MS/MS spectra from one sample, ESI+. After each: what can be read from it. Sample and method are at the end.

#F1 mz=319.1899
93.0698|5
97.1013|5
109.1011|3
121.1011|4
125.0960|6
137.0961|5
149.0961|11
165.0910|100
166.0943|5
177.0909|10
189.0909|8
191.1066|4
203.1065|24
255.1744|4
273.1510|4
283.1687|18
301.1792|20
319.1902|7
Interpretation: The ion is C19H27O4+. It comes off at 4.9 min.
Peaks: 93.0698 C7H9+ | 97.1013 C7H13+ | 125.0960 C8H13O+ | 137.0961 C9H13O+ | 149.0961 C10H13O+ | 165.0910 C10H13O2+ | 177.0909 C11H13O2+ | 189.0909 C12H13O2+ | 203.1065 C13H15O2+ | 283.1687 C19H23O2+ | 301.1792 C19H25O3+ | 319.1902 C19H27O4+ (precursor)

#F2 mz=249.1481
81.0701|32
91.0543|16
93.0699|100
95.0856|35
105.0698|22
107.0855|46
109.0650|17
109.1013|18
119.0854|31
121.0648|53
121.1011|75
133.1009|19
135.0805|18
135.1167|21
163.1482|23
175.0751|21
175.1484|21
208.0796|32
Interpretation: Likely formula C15H20O3 ([M+H]+, ion C15H21O3+). It comes off at 4.9 min.
Peaks: 81.0701 C6H9+ | 91.0543 C7H7+ | 93.0699 C7H9+ | 95.0856 C7H11+ | 105.0698 C8H9+ | 107.0855 C8H11+ | 109.0650 C7H9O+ | 109.1013 C8H13+ | 119.0854 C9H11+ | 121.0648 C8H9O+ | 121.1011 C9H13+ | 133.1009 C10H13+ | 135.0805 C9H11O+ | 135.1167 C10H15+ | 163.1482 C12H19+ | 175.0751 C11H11O2+ | 175.1484 C13H19+

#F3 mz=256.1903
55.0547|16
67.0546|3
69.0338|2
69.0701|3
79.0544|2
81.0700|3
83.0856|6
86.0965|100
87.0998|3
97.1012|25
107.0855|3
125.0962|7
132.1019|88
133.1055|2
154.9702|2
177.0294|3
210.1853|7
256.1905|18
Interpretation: Likely formula C14H25NO3 ([M+H]+, ion C14H26NO3+). Likely class: Carboxylic acids and derivatives. It comes off at 4.9 min.
Peaks: 55.0547 C4H7+ | 83.0856 C6H11+ | 86.0965 C5H12N+ | 97.1012 C7H13+ | 125.0962 C8H13O+ | 132.1019 C6H14NO2+ | 210.1853 C13H24NO+ | 256.1905 C14H26NO3+ (precursor)

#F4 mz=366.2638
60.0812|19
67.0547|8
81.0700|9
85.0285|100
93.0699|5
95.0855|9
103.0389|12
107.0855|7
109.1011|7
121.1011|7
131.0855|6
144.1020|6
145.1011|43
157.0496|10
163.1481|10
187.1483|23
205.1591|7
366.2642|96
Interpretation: Level 3: CAR 14:3 | C21H35NO4 | [M+H]+. The chain is known only by its carbons and double bonds. It comes off at 4.9 min.
Peaks: 60.0812 C3H10N+ | 67.0547 C5H7+ | 81.0700 C6H9+ | 85.0285 C4H5O2+ | 93.0699 C7H9+ | 95.0855 C7H11+ | 103.0389 C4H7O3+ | 107.0855 C8H11+ | 109.1011 C8H13+ | 121.1011 C9H13+ | 131.0855 C10H11+ | 144.1020 C7H14NO2+ | 145.1011 C11H13+ | 157.0496 C7H9O4+ | 163.1481 C12H19+ | 187.1483 C14H19+ | 205.1591 C14H21O+ | 366.2642 C21H36NO4+ (precursor)

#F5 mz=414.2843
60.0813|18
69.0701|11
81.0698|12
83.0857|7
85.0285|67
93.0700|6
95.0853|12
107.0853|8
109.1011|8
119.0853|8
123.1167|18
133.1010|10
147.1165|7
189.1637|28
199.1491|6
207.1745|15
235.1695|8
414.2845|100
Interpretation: Level 3: CAR 15:2;O2 | C22H39NO6 | [M+H]+. Only the carbons, unsaturation and extra oxygens of the chain are known. It comes off at 4.9 min.
Peaks: 60.0813 C3H10N+ | 69.0701 C5H9+ | 81.0698 C6H9+ | 83.0857 C6H11+ | 85.0285 C4H5O2+ | 93.0700 C7H9+ | 95.0853 C7H11+ | 107.0853 C8H11+ | 109.1011 C8H13+ | 119.0853 C9H11+ | 123.1167 C9H15+ | 133.1010 C10H13+ | 147.1165 C11H15+ | 189.1637 C14H21+ | 207.1745 C14H23O+ | 235.1695 C15H23O2+ | 414.2845 C22H40NO6+ (precursor)

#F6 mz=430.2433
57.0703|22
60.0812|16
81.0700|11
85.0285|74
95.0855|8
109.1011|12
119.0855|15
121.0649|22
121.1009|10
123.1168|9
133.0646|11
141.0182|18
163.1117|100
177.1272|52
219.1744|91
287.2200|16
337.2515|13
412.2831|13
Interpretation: Likely formula C21H32O8 ([M+NH4]+, ion C21H36NO8+). It comes off at 4.9 min.
Peaks: 57.0703 C4H9+ | 81.0700 C6H9+ | 85.0285 C4H5O2+ | 95.0855 C7H11+ | 109.1011 C8H13+ | 119.0855 C9H11+ | 121.0649 C8H9O+ | 121.1009 C9H13+ | 123.1168 C9H15+ | 133.0646 C9H9O+ | 141.0182 C6H5O4+ | 163.1117 C11H15O+ | 177.1272 C12H17O+ | 219.1744 C15H23O+

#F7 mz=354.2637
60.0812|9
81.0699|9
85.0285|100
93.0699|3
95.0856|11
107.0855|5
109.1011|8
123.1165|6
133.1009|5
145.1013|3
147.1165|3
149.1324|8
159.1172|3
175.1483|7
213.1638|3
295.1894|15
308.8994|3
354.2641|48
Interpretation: acylcarnitine; CAR 13:2; C20H35NO4; [M+H]+. It comes off at 4.9 min.
Peaks: 60.0812 C3H10N+ | 81.0699 C6H9+ | 85.0285 C4H5O2+ | 95.0856 C7H11+ | 107.0855 C8H11+ | 109.1011 C8H13+ | 123.1165 C9H15+ | 133.1009 C10H13+ | 149.1324 C11H17+ | 175.1483 C13H19+ | 295.1894 C17H27O4+ | 354.2641 C20H36NO4+ (precursor)

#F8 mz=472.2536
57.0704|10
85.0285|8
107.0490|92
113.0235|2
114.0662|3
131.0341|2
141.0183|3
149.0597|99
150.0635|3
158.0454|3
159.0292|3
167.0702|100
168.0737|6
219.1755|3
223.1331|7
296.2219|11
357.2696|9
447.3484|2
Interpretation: Likely formula C23H34O9 ([M+NH4]+, ion C23H38NO9+). It comes off at 4.9 min.
Structure candidates for C23H34O9 [M+NH4]+, most likely first: 0.19 CC(C)(C)c1cc(CCC(=O)OC2OC(C(=O)O)C(O)C(O)C2O)cc(C(C)(C)C)c1O (in silico) | 0.81 not listed
Peaks: 57.0704 C4H9+ | 85.0285 C4H5O2+ | 107.0490 C7H7O+ | 149.0597 C9H9O2+ | 167.0702 C9H11O3+ | 223.1331 C13H19O3+ | 296.2219 C17H30NO3+

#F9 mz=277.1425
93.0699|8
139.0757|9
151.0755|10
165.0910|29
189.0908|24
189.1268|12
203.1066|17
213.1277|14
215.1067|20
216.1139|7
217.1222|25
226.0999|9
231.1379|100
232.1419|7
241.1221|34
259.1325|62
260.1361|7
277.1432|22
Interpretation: Likely formula C16H20O4 ([M+H]+, ion C16H21O4+). It comes off at 5.0 min.
Structure candidates, most likely first: 0.21 CC1=C(C)C(=O)C(CCC2(C)CCC(=O)O2)=C(C)C1=O as [M+H]+ | 0.16 CC(=CCC1=C(C)C(=O)C(C)=C(C)C1=O)CCC(=O)O as [M+H]+ | 0.07 Tocopheronic acid, CC1=C(C)C(=O)C(CCC(C)(O)CCC(=O)O)=C(C)C1=O as [M+H-H2O]+ | 0.56 not listed
Peaks: 93.0699 C7H9+ | 139.0757 C8H11O2+ | 151.0755 C9H11O2+ | 165.0910 C10H13O2+ | 189.0908 C12H13O2+ | 189.1268 C13H17O+ | 203.1066 C13H15O2+ | 213.1277 C15H17O+ | 215.1067 C14H15O2+ | 217.1222 C14H17O2+ | 231.1379 C15H19O2+ | 241.1221 C16H17O2+ | 259.1325 C16H19O3+ | 277.1432 C16H21O4+ (precursor)

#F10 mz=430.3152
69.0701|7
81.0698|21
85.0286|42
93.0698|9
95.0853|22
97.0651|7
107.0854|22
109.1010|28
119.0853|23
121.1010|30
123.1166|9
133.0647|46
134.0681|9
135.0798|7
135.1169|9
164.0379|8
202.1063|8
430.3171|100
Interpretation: Level 3: CAR 16:1;O2 | C23H43NO6 | [M+H]+. The places of the oxygens and of any double bond are not determined. It comes off at 5.0 min.
Peaks: 69.0701 C5H9+ | 81.0698 C6H9+ | 85.0286 C4H5O2+ | 93.0698 C7H9+ | 95.0853 C7H11+ | 97.0651 C6H9O+ | 107.0854 C8H11+ | 109.1010 C8H13+ | 119.0853 C9H11+ | 121.1010 C9H13+ | 123.1166 C9H15+ | 133.0647 C9H9O+ | 135.0798 C9H11O+ | 135.1169 C10H15+ | 430.3171 C23H44NO6+ (precursor)

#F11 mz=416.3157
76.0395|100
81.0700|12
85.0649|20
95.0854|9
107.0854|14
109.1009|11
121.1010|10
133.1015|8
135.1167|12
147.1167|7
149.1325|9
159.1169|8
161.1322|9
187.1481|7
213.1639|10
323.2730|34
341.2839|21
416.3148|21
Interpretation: The ion is C26H42NO3+. Likely class: Steroids and steroid derivatives. It comes off at 5.0 min.
Peaks: 76.0395 C2H6NO2+ | 81.0700 C6H9+ | 85.0649 C5H9O+ | 95.0854 C7H11+ | 107.0854 C8H11+ | 109.1009 C8H13+ | 121.1010 C9H13+ | 133.1015 C10H13+ | 135.1167 C10H15+ | 147.1167 C11H15+ | 149.1325 C11H17+ | 159.1169 C12H15+ | 161.1322 C12H17+ | 187.1481 C14H19+ | 213.1639 C16H21+ | 323.2730 C24H35+ | 341.2839 C24H37O+ | 416.3148 C26H42NO3+ (precursor)

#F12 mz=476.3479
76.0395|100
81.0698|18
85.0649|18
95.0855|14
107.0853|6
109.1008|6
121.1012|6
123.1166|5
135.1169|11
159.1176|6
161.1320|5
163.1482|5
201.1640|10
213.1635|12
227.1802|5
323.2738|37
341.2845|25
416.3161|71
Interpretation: Likely formula C27H45N3O4 ([M+H]+, ion C27H46N3O4+). Likely class: Steroids and steroid derivatives. It comes off at 5.0 min.
Structure candidates for C27H45N3O4 [M+H]+, most likely first: 0.15 CC(CCC(=O)NCC(=O)O)C1CCC2C3CCC4CC(NC(N)=O)CCC4(C)C3CCC12C (in silico) | 0.85 not listed
Peaks: 76.0395 C2H6NO2+ | 81.0698 C6H9+ | 85.0649 C5H9O+ | 95.0855 C7H11+ | 107.0853 C8H11+ | 109.1008 C8H13+ | 121.1012 C9H13+ | 123.1166 C9H15+ | 135.1169 C10H15+ | 159.1176 C12H15+ | 161.1320 C12H17+ | 163.1482 C12H19+ | 201.1640 C15H21+ | 213.1635 C16H21+ | 227.1802 C17H23+ | 323.2738 C24H35+ | 341.2845 C24H37O+ | 416.3161 C26H42NO3+

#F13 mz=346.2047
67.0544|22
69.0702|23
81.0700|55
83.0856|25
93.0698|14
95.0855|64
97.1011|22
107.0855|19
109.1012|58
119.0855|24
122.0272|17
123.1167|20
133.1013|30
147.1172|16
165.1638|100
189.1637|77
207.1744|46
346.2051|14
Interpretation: The ion is C17H32NO4S+. It comes off at 5.0 min.
Peaks: 67.0544 C5H7+ | 69.0702 C5H9+ | 81.0700 C6H9+ | 83.0856 C6H11+ | 93.0698 C7H9+ | 95.0855 C7H11+ | 97.1011 C7H13+ | 107.0855 C8H11+ | 109.1012 C8H13+ | 119.0855 C9H11+ | 122.0272 C3H8NO2S+ | 123.1167 C9H15+ | 133.1013 C10H13+ | 147.1172 C11H15+ | 165.1638 C12H21+ | 189.1637 C14H21+ | 207.1744 C14H23O+ | 346.2051 C17H32NO4S+ (precursor)

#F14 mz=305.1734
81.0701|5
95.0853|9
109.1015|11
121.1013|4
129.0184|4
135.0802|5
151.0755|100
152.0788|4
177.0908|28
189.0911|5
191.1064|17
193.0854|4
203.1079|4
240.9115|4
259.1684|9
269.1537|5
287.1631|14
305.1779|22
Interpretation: The ion is C18H25O4+. Likely class: Benzopyrans. It comes off at 5.0 min.
Peaks: 81.0701 C6H9+ | 95.0853 C7H11+ | 109.1015 C8H13+ | 135.0802 C9H11O+ | 151.0755 C9H11O2+ | 177.0908 C11H13O2+ | 189.0911 C12H13O2+ | 191.1064 C12H15O2+ | 259.1684 C17H23O2+ | 269.1537 C18H21O2+ | 287.1631 C18H23O3+ | 305.1779 C18H25O4+ (precursor)

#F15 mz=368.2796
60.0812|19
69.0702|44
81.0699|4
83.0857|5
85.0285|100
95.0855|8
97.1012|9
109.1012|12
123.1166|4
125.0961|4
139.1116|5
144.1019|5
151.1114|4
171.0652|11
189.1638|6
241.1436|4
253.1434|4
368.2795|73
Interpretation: CAR 14:2, C21H37NO4, [M+H]+; acylcarnitine by its class-specific fragments. It comes off at 5.0 min.
Peaks: 60.0812 C3H10N+ | 69.0702 C5H9+ | 83.0857 C6H11+ | 85.0285 C4H5O2+ | 95.0855 C7H11+ | 97.1012 C7H13+ | 109.1012 C8H13+ | 139.1116 C9H15O+ | 144.1019 C7H14NO2+ | 151.1114 C10H15O+ | 171.0652 C8H11O4+ | 189.1638 C14H21+ | 241.1436 C13H21O4+ | 253.1434 C14H21O4+ | 368.2795 C21H38NO4+ (precursor)

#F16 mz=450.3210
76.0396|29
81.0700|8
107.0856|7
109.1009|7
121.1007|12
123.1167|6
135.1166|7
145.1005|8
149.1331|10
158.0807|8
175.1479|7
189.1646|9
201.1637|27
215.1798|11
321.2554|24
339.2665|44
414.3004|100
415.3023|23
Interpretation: [M+H]+ of C26H43NO5: Glycoursodeoxycholic acid, CC(CCC(=O)NCC(=O)O)C1CCC2C3C(O)CC4CC(O)CCC4(C)C3CCC12C, or an isomer much like it. Likely class: Steroids and steroid derivatives. It comes off at 5.1 min.
Structure candidates for C26H43NO5 [M+H]+, most likely first: 0.21 Glycoursodeoxycholic acid, CC(CCC(=O)NCC(=O)O)C1CCC2C3C(O)CC4CC(O)CCC4(C)C3CCC12C | 0.10 glycodeoxycholic acid, CC(CCC(=O)NCC(=O)O)C1CCC2C3CCC4CC(O)CCC4(C)C3CC(O)C12C | 0.05 Glycohyodeoxycholic acid, CC(CCC(=O)NCC(=O)O)C1CCC2C3CC(O)C4CC(O)CCC4(C)C3CCC12C | 0.64 not listed
Peaks: 76.0396 C2H6NO2+ | 81.0700 C6H9+ | 107.0856 C8H11+ | 109.1009 C8H13+ | 121.1007 C9H13+ | 123.1167 C9H15+ | 135.1166 C10H15+ | 145.1005 C11H13+ | 149.1331 C11H17+ | 158.0807 C7H12NO3+ | 175.1479 C13H19+ | 189.1646 C14H21+ | 201.1637 C15H21+ | 215.1798 C16H23+ | 414.3004 C26H40NO3+

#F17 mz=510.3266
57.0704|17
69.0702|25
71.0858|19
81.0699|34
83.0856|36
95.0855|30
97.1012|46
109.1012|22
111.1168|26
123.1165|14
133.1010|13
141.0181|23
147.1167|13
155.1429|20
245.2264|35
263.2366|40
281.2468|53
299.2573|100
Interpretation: Likely formula C24H44O10 ([M+NH4]+, ion C24H48NO10+). It comes off at 5.1 min.
Peaks: 57.0704 C4H9+ | 69.0702 C5H9+ | 71.0858 C5H11+ | 81.0699 C6H9+ | 83.0856 C6H11+ | 95.0855 C7H11+ | 97.1012 C7H13+ | 109.1012 C8H13+ | 111.1168 C8H15+ | 123.1165 C9H15+ | 133.1010 C10H13+ | 141.0181 C6H5O4+ | 147.1167 C11H15+ | 155.1429 C10H19O+ | 245.2264 C18H29+ | 263.2366 C18H31O+ | 281.2468 C18H33O2+ | 299.2573 C18H35O3+

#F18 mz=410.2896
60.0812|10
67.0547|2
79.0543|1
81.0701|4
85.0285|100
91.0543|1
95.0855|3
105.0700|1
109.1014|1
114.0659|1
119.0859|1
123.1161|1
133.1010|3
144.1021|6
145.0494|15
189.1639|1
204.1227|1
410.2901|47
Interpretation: acylcarnitine; CAR 16:3;O; C23H39NO5; [M+H]+. It comes off at 5.1 min.
Peaks: 60.0812 C3H10N+ | 85.0285 C4H5O2+ | 144.1021 C7H14NO2+ | 145.0494 C6H9O4+ | 410.2901 C23H40NO5+ (precursor)

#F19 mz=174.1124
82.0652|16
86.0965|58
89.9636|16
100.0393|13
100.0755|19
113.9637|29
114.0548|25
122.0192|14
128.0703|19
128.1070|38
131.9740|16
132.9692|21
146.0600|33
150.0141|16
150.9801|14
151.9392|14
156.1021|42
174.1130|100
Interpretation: Likely formula C8H15NO3 ([M+H]+, ion C8H16NO3+). It comes off at 5.1 min.
Peaks: 82.0652 C5H8N+ | 86.0965 C5H12N+ | 100.0393 C4H6NO2+ | 100.0755 C5H10NO+ | 114.0548 C5H8NO2+ | 128.0703 C6H10NO2+ | 128.1070 C7H14NO+ | 156.1021 C8H14NO2+ | 174.1130 C8H16NO3+ (precursor)

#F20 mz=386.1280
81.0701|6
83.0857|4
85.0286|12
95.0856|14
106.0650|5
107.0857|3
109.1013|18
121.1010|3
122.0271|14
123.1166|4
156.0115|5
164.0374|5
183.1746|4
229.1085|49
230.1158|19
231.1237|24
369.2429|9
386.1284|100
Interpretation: Likely formula C18H19N5O3S ([M+H]+, ion C18H20N5O3S+). It comes off at 5.1 min.
Structure candidates for C18H19N5O3S [M+H]+, most likely first: 0.16 Nc1ccc(S(=O)(=O)Nc2nc3ccccc3nc2N2CCOCC2)cc1 | 0.84 not listed
Peaks: 81.0701 C6H9+ | 83.0857 C6H11+ | 85.0286 C4H5O2+ | 95.0856 C7H11+ | 106.0650 C7H8N+ | 107.0857 C8H11+ | 109.1013 C8H13+ | 121.1010 C9H13+ | 122.0271 C3H8NO2S+ | 123.1166 C9H15+ | 156.0115 C6H6NO2S+ | 164.0374 C5H10NO3S+ | 229.1085 C12H13N4O+ | 230.1158 C12H14N4O+• | 231.1237 C12H15N4O+ | 386.1284 C18H20N5O3S+ (precursor)

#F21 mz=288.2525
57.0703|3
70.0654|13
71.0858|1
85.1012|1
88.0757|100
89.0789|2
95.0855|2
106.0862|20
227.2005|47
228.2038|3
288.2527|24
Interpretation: C16H33NO3, seen as [M+H]+. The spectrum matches Lauryl diethanolamide, CCCCCCCCCCCC(=O)N(CCO)CCO (MSI level 2). Branching and double-bond position are not determined by this spectrum. Compound class: Fatty Acyls. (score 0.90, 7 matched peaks). It comes off at 5.2 min.
Peaks: 70.0654 C4H8N+ | 71.0858 C5H11+ | 85.1012 C6H13+ | 88.0757 C4H10NO+ | 95.0855 C7H11+ | 106.0862 C4H12NO2+ | 227.2005 C14H27O2+ | 288.2527 C16H34NO3+ (precursor)

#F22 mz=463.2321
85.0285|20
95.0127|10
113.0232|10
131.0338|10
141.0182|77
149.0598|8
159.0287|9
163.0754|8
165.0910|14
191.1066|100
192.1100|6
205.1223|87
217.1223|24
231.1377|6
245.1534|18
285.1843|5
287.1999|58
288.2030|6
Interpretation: The ion is C25H35O8+. It comes off at 5.2 min.
Peaks: 85.0285 C4H5O2+ | 95.0127 C5H3O2+ | 113.0232 C5H5O3+ | 131.0338 C5H7O4+ | 141.0182 C6H5O4+ | 149.0598 C9H9O2+ | 159.0287 C6H7O5+ | 163.0754 C10H11O2+ | 165.0910 C10H13O2+ | 191.1066 C12H15O2+ | 205.1223 C13H17O2+ | 217.1223 C14H17O2+ | 231.1377 C15H19O2+ | 245.1534 C16H21O2+ | 285.1843 C19H25O2+ | 287.1999 C19H27O2+

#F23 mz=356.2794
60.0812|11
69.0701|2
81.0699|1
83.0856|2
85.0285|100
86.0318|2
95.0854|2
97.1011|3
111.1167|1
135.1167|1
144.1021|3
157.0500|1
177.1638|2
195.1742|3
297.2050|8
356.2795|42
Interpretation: CAR 13:1, C20H37NO4, [M+H]+; acylcarnitine by its class-specific fragments. It comes off at 5.2 min.
Peaks: 60.0812 C3H10N+ | 85.0285 C4H5O2+ | 297.2050 C17H29O4+ | 356.2795 C20H38NO4+ (precursor)

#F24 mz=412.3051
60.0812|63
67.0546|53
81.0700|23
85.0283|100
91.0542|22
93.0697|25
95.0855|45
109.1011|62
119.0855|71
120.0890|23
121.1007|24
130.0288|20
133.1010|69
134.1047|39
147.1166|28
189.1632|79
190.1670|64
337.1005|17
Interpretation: acylcarnitine; CAR 16:2;O; C23H41NO5; [M+H]+. Only the carbons, unsaturation and extra oxygens of the chain are known. It comes off at 5.2 min.
Peaks: 60.0812 C3H10N+ | 67.0546 C5H7+ | 81.0700 C6H9+ | 85.0283 C4H5O2+ | 91.0542 C7H7+ | 93.0697 C7H9+ | 95.0855 C7H11+ | 109.1011 C8H13+ | 119.0855 C9H11+ | 121.1007 C9H13+ | 133.1010 C10H13+ | 147.1166 C11H15+ | 189.1632 C14H21+

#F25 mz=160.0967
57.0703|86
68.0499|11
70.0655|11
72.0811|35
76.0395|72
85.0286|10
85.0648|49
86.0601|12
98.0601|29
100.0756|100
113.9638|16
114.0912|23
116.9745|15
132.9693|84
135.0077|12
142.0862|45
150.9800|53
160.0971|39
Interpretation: Likely formula C7H13NO3 ([M+H]+, ion C7H14NO3+). It comes off at 5.3 min.
Structure candidates for C7H13NO3 [M+H]+, most likely first: 0.08 Gly-C5:0, CCCCC(=O)NCC(=O)O | 0.04 Isovalerylglycine, CC(C)CC(=O)NCC(=O)O | 0.03 2-methylbutyrylglycine, CCC(C)C(=O)NCC(=O)O | 0.85 not listed
Peaks: 57.0703 C4H9+ | 68.0499 C4H6N+ | 70.0655 C4H8N+ | 72.0811 C4H10N+ | 76.0395 C2H6NO2+ | 85.0286 C4H5O2+ | 85.0648 C5H9O+ | 86.0601 C4H8NO+ | 98.0601 C5H8NO+ | 100.0756 C5H10NO+ | 114.0912 C6H12NO+ | 142.0862 C7H12NO2+ | 160.0971 C7H14NO3+ (precursor)

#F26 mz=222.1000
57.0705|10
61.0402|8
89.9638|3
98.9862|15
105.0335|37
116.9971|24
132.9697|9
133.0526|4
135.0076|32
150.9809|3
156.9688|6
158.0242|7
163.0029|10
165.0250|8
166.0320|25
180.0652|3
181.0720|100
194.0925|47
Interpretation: Unknown. It comes off at 5.3 min.

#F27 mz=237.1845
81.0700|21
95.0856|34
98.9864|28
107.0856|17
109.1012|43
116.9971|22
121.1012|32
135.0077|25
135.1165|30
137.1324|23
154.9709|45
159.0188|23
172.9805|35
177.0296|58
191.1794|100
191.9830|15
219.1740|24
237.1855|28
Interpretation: Likely formula C15H24O2 ([M+H]+, ion C15H25O2+). It comes off at 5.4 min.
Structure candidates for C15H24O2 [M+H]+, most likely first: 0.26 farnesoic acid, CC(C)=CCCC(C)=CCCC(C)=CC(=O)O | 0.06 Sanghuanglin, C=C1CCCC(C)(C)C1CCC(C)=CC(=O)O | 0.04 3,5,6,10-tetramethylundeca-2,4,9-trienoic acid, CC(C)=CCCC(C)C(C)=CC(C)=CC(=O)O | 0.64 not listed
Peaks: 81.0700 C6H9+ | 95.0856 C7H11+ | 107.0856 C8H11+ | 109.1012 C8H13+ | 121.1012 C9H13+ | 135.1165 C10H15+ | 137.1324 C10H17+ | 191.1794 C14H23+ | 219.1740 C15H23O+ | 237.1855 C15H25O2+ (precursor)

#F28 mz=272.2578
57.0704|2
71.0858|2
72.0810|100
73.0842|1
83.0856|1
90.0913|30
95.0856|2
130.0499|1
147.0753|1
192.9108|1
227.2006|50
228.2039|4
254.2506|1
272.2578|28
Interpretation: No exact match. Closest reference: Lauryl diethanolamide, CCCCCCCCCCCC(=O)N(CCO)CCO ([M+H]+ 288.2533), shifted by -15.9949 (-O). Ion C16H34NO2+, neutral C16H33NO2. Suggests one oxygen fewer (a deoxy form). The link is tentative. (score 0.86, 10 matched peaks). It comes off at 5.4 min.
Peaks: 57.0704 C4H9+ | 71.0858 C5H11+ | 72.0810 C4H10N+ | 83.0856 C6H11+ | 90.0913 C4H12NO+ | 95.0856 C7H11+ | 227.2006 C14H27O2+ | 272.2578 C16H34NO2+ (precursor)

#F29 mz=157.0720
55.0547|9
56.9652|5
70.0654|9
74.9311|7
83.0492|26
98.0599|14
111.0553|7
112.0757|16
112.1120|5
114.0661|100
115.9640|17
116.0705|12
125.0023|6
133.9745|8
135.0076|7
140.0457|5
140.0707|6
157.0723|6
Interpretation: Likely formula C5H8N4O2 ([M+H]+, ion C5H9N4O2+). It comes off at 5.4 min.
Peaks: 70.0654 C4H8N+ | 114.0661 C4H8N3O+ | 140.0457 C5H6N3O2+ | 157.0723 C5H9N4O2+ (precursor)

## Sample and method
Source: Homo sapiens
Mass spectrometer: Q Exactive
Preparation in this study: Urine analyzed by C18 reversed-phase UHPLC on a Q Exactive mass spectrometer in positive ionization mode.
Material: urine
Method: C18 RP-UHPLC positive mode, Q Exactive
Clinical group: healthy
Study: SEED Grants - - Urine
MassIVE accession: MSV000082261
